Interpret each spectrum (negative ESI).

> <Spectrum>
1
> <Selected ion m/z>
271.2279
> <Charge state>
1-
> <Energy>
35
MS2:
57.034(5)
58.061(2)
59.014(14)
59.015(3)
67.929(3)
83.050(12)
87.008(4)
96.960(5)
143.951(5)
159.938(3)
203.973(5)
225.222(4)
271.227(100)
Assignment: Composition C16H31O3-; not identified further. RT = 1.5 min.
Peak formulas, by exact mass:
  m/z 57.034 C3H5O-
  m/z 59.014 C2H3O2-
  m/z 83.050 C5H7O-
  m/z 87.008 C3H3O3-
  m/z 225.222 C15H29O- (CH2O2 lost)
  m/z 271.227 precursor

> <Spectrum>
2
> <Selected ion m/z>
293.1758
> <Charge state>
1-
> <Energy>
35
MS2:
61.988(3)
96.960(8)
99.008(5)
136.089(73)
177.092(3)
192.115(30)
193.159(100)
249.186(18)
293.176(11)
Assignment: Composition C17H25O4-; not identified further. RT = 1.6 min.
Peak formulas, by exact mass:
  m/z 99.008 C4H3O3-
  m/z 136.089 C9H12O-•
  m/z 192.115 C12H16O2-•
  m/z 193.159 C13H21O-
  m/z 249.186 C16H25O2- (CO2 lost)
  m/z 293.176 precursor

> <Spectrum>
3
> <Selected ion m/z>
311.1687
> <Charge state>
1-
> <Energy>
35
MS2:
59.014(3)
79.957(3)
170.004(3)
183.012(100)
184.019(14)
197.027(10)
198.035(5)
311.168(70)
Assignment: Likely formula C17H28O3S ([M-H]-, ion C17H27O3S-). Class: Benzene and substituted derivatives. RT = 1.9 min.
Peak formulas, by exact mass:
  m/z 183.012 C8H7O3S-
  m/z 184.019 C8H8O3S-•
  m/z 197.027 C9H9O3S-
  m/z 311.168 precursor
Chance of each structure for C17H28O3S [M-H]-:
  4-undecan-3-ylbenzenesulfonic acid, CCCCCCCCC(CC)c1ccc(S(=O)(=O)O)cc1: 0.13
  4-undecan-6-ylbenzenesulfonic acid, CCCCCC(CCCCC)c1ccc(S(=O)(=O)O)cc1: 0.11
  C11-LAS, CCCCCCC(CCCC)c1ccc(S(=O)(=O)O)cc1: 0.07
  4-undecan-2-ylbenzenesulfonic acid, CCCCCCCCCC(C)c1ccc(S(=O)(=O)O)cc1: 0.07
  not listed: 0.62

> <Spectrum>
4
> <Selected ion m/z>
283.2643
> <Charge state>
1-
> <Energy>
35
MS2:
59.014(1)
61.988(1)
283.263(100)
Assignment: Composition C18H35O2-; not identified further. RT = 2.5 min.
Peak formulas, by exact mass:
  m/z 59.014 C2H3O2-
  m/z 283.263 precursor

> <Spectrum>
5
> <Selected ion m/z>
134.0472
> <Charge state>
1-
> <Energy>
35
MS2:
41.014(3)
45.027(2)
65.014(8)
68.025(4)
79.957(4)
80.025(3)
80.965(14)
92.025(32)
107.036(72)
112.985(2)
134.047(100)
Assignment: Putatively Adenine (C5H5N5, [M-H]-): Nc1ncnc2[nH]cnc12 No standard was run, so an isomer is possible. Belongs to Organoheterocyclic compounds > Imidazopyrimidines. RT = 2.7 min.
Peak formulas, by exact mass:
  m/z 65.014 C3HN2- (C2H3N3 lost)
  m/z 80.025 C3H2N3- (C2H2N2 lost)
  m/z 92.025 C4H2N3- (CH2N2 lost)
  m/z 107.036 C4H3N4- (HCN lost)
  m/z 134.047 precursor

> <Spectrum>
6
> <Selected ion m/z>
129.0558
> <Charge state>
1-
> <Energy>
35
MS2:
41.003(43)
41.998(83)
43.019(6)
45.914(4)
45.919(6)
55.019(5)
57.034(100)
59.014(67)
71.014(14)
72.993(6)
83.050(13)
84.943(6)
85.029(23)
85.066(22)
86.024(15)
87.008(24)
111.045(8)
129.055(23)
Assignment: Composition C6H9O3-; not identified further. RT = 2.4 min.
Peak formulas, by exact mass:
  m/z 41.003 C2HO- (C4H8O2 lost)
  m/z 43.019 C2H3O- (C4H6O2 lost)
  m/z 55.019 C3H3O- (C3H6O2 lost)
  m/z 57.034 C3H5O- (C3H4O2 lost)
  m/z 59.014 C2H3O2- (C4H6O lost)
  m/z 71.014 C3H3O2- (C3H6O lost)
  m/z 72.993 C2HO3- (C4H8 lost)
  m/z 83.050 C5H7O- (CH2O2 lost)
  m/z 85.029 C4H5O2- (C2H4O lost)
  m/z 85.066 C5H9O- (CO2 lost)
  m/z 87.008 C3H3O3- (C3H6 lost)
  m/z 111.045 C6H7O2- (H2O lost)
  m/z 129.055 precursor

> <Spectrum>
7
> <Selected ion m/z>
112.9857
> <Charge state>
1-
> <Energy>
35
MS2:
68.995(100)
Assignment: Composition C2F3O2-; not identified further. Class: Carboxylic acids and derivatives. May be an in-source fragment. RT = 1.6 min.
Peak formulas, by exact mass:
  m/z 68.995 CF3- (CO2 lost)

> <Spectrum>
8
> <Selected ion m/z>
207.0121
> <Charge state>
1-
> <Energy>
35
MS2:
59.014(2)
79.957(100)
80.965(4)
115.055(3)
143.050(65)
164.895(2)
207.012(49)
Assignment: Likely formula C10H8O3S ([M-H]-, ion C10H7O3S-). RT = 1.6 min.
Peak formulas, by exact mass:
  m/z 80.965 HO3S-
  m/z 143.050 C10H7O- (O2S lost)
  m/z 207.012 precursor
Chance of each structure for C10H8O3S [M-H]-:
  2-Naphthalenesulfonic acid, O=S(=O)(O)c1ccc2ccccc2c1: 0.30
  1-naphthalenesulfonate, O=S(=O)(O)c1cccc2ccccc12: 0.20
  not listed: 0.50

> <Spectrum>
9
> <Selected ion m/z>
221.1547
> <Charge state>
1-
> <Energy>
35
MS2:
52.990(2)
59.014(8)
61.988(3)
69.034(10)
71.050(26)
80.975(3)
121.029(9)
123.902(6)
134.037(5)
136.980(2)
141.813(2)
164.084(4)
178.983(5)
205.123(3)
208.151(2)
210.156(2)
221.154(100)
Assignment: Composition C14H21O2-; not identified further. RT = 2.2 min.
Peak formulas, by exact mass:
  m/z 59.014 C2H3O2-
  m/z 69.034 C4H5O-
  m/z 71.050 C4H7O-
  m/z 121.029 C7H5O2-
  m/z 164.084 C10H12O2-•
  m/z 205.123 C13H17O2- (CH4 lost)
  m/z 221.154 precursor

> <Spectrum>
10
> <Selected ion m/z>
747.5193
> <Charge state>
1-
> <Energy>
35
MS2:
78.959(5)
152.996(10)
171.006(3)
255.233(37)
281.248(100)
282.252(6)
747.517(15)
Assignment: phosphatidylglycerol (or its isomer BMP); PG 16:0_18:1; C40H77O10P; [M-H]-. RT = 3.0 min.
Peak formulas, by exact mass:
  m/z 78.959 O3P-
  m/z 152.996 C3H6O5P-
  m/z 255.233 C16H31O2-
  m/z 281.248 C18H33O2-
  m/z 747.517 precursor

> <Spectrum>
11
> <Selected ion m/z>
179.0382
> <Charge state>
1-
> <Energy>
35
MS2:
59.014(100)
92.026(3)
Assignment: Formula only (level 4): C6H12O4S, [M-H]-. RT = 2.3 min.
Peak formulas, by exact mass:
  m/z 59.014 C2H3O2-

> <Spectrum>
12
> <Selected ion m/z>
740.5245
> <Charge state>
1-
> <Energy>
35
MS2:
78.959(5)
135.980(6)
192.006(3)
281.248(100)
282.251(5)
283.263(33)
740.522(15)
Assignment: Likely formula C41H76NO8P ([M-H]-, ion C41H75NO8P-). Class: Glycerophospholipids. RT = 2.8 min.
Peak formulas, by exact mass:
  m/z 78.959 O3P-
  m/z 135.980 C2H3NO4P-
  m/z 281.248 C18H33O2-
  m/z 283.263 C18H35O2-
  m/z 740.522 precursor
Chance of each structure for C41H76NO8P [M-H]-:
  CCCCCCCCC=CCCCCCCCC(=O)OC(COC(=O)CCCCCCCCCCCCCCCCC)COP(=O)(O)OCC#N (in silico): 0.21
  not listed: 0.79

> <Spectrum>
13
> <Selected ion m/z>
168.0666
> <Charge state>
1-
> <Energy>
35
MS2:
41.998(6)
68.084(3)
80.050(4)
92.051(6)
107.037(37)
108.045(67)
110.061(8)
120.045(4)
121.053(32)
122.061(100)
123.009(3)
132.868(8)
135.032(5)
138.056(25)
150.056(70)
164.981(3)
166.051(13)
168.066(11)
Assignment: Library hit: pyridoxine; C8H11NO3; [M-H]-; Cc1ncc(CO)c(CO)c1O. Class: Organoheterocyclic compounds / Pyridines and derivatives. RT = 2.7 min.
Peak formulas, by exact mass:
  m/z 80.050 C5H6N- (C3H4O3 lost)
  m/z 92.051 C6H6N- (C2H4O3 lost)
  m/z 107.037 C6H5NO-•
  m/z 108.045 C6H6NO- (C2H4O2 lost)
  m/z 110.061 C6H8NO- (C2H2O2 lost)
  m/z 120.045 C7H6NO- (CH4O2 lost)
  m/z 121.053 C7H7NO-•
  m/z 122.061 C7H8NO- (CH2O2 lost)
  m/z 138.056 C7H8NO2- (CH2O lost)
  m/z 150.056 C8H8NO2- (H2O lost)
  m/z 168.066 precursor

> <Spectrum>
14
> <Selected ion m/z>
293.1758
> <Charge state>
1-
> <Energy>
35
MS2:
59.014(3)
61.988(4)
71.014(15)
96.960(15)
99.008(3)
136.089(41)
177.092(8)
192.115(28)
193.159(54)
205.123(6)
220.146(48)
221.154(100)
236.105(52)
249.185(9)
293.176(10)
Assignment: Formula only (level 4): ion C17H25O4-; adduct uncertain. RT = 2.3 min.
Peak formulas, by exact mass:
  m/z 71.014 C3H3O2-
  m/z 136.089 C9H12O-•
  m/z 177.092 C11H13O2-
  m/z 192.115 C12H16O2-•
  m/z 193.159 C13H21O-
  m/z 205.123 C13H17O2- (C4H8O2 lost)
  m/z 220.146 C14H20O2-•
  m/z 221.154 C14H21O2- (C3H4O2 lost)
  m/z 236.105 C13H16O4-•
  m/z 249.185 C16H25O2- (CO2 lost)
  m/z 293.176 precursor

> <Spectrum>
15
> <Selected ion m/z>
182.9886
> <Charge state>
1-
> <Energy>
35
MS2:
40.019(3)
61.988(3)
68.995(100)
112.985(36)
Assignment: Composition C3HF6O2-; not identified further. Class: Organooxygen compounds. RT = 1.6 min.
Peak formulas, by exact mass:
  m/z 68.995 CF3-
  m/z 112.985 C2F3O2- (CHF3 lost)

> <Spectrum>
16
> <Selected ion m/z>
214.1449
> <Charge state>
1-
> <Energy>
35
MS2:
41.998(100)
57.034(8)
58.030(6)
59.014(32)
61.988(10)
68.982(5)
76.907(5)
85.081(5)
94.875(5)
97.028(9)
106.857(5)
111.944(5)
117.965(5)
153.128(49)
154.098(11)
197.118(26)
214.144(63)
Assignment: Likely formula C11H21NO3 ([M-H]-, ion C11H20NO3-). Class: Fatty Acyls. RT = 2.2 min.
Peak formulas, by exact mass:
  m/z 41.998 CNO-
  m/z 57.034 C3H5O-
  m/z 58.030 C2H4NO-
  m/z 59.014 C2H3O2-
  m/z 153.128 C10H17O- (CH3NO2 lost)
  m/z 197.118 C11H17O3- (NH3 lost)
  m/z 214.144 precursor
Chance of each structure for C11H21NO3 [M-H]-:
  11-amino-11-oxoundecanoic acid, NC(=O)CCCCCCCCCC(=O)O (in silico): 0.15
  N-hydroxy-10-oxoundecanamide, CC(=O)CCCCCCCCC(=O)NO: 0.04
  not listed: 0.81

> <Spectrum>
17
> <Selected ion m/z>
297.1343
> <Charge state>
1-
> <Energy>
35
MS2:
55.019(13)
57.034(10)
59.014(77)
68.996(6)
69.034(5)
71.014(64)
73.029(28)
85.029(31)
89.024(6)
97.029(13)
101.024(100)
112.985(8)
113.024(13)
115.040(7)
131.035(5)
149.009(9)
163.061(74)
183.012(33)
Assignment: Likely formula C15H22O6 ([M-H]-, ion C15H21O6-). RT = 2.0 min.
Peak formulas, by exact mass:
  m/z 55.019 C3H3O-
  m/z 57.034 C3H5O-
  m/z 59.014 C2H3O2-
  m/z 69.034 C4H5O-
  m/z 71.014 C3H3O2-
  m/z 73.029 C3H5O2-
  m/z 85.029 C4H5O2-
  m/z 89.024 C3H5O3-
  m/z 97.029 C5H5O2-
  m/z 101.024 C4H5O3-
  m/z 113.024 C5H5O3-
  m/z 115.040 C5H7O3-
  m/z 131.035 C5H7O4-
  m/z 149.009 C4H5O6-
  m/z 163.061 C6H11O5-

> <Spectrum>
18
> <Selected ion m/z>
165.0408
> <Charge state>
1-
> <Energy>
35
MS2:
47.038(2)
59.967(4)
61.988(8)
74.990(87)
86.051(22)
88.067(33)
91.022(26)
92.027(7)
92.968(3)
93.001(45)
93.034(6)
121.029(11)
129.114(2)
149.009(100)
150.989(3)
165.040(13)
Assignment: No confident match or formula. RT = 1.8 min

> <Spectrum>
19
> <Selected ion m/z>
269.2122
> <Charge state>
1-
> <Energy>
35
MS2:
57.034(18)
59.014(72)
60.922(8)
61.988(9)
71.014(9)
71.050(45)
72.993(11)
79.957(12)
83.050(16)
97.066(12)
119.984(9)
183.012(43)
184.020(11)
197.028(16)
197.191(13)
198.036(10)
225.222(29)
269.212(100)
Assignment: Composition C16H29O3-; not identified further. RT = 1.5 min.
Peak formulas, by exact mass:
  m/z 57.034 C3H5O-
  m/z 59.014 C2H3O2-
  m/z 71.014 C3H3O2-
  m/z 71.050 C4H7O-
  m/z 72.993 C2HO3-
  m/z 83.050 C5H7O-
  m/z 97.066 C6H9O-
  m/z 197.191 C13H25O- (C3H4O2 lost)
  m/z 225.222 C15H29O- (CO2 lost)
  m/z 269.212 precursor

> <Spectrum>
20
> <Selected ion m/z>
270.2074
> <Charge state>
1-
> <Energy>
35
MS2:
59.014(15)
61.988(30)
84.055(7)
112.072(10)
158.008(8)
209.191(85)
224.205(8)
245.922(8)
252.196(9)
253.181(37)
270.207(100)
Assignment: Composition C15H28NO3-; not identified further. RT = 1.7 min.
Peak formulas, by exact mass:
  m/z 59.014 C2H3O2-
  m/z 209.191 C14H25O- (CH3NO2 lost)
  m/z 252.196 C15H26NO2- (H2O lost)
  m/z 253.181 C15H25O3- (NH3 lost)
  m/z 270.207 precursor

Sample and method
Organism: Homo sapiens
MS platform: Thermo Orbitrap Fusion Lumos Tribrid
Preparation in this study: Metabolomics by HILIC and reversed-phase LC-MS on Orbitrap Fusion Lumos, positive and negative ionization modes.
Treatment: untreated control
Health: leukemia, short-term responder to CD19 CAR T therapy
Material: CAR-T cells
Method: HILIC negative mode
Project: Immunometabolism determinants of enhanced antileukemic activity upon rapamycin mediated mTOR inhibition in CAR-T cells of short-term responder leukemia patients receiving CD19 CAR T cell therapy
